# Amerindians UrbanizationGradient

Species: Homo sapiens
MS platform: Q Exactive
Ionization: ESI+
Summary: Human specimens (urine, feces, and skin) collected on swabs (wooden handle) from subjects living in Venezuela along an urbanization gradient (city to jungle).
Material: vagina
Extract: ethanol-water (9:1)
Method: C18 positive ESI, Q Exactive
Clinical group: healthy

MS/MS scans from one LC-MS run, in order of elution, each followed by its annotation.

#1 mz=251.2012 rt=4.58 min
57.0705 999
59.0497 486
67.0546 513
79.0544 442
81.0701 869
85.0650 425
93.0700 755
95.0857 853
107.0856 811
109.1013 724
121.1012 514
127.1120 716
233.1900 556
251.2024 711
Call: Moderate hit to Sclareolide, CC1(C)CCCC2(C)C1CCC1(C)OC(=O)CC12; C16H26O2 as [M+H]+. The formula is firmer than the structure.
Peaks:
251.2024: precursor
233.1900: C16H25O+ loss of H2O
109.1013: C8H13+
107.0856: C8H11+
95.0857: C7H11+
93.0700: C7H9+
85.0650: C5H9O+
81.0701: C6H9+
79.0544: C6H7+
67.0546: C5H7+
59.0497: C3H7O+
57.0705: C4H9+

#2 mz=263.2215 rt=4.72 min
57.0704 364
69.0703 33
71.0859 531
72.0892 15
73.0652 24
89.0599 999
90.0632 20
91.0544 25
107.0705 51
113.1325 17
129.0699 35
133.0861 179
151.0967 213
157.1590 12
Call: Composition C14H31O4+; not identified further. Likely class: Organooxygen compounds. Confidence 1.00.
Peaks:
151.0967: C6H15O4+
107.0705: C4H11O3+
71.0859: C5H11+
57.0704: C4H9+

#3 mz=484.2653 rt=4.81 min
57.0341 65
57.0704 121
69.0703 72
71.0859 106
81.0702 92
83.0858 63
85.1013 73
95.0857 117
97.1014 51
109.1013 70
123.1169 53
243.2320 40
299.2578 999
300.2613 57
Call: Composition C21H43NO9P+; not identified further. Likely class: Glycerophospholipids. Confidence 1.00.
Peaks:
299.2578: C18H35O3+
243.2320: C15H31O2+
123.1169: C9H15+
109.1013: C8H13+
97.1014: C7H13+
95.0857: C7H11+
85.1013: C6H13+
83.0858: C6H11+
81.0702: C6H9+
71.0859: C5H11+
69.0703: C5H9+
57.0704: C4H9+
57.0341: C3H5O+
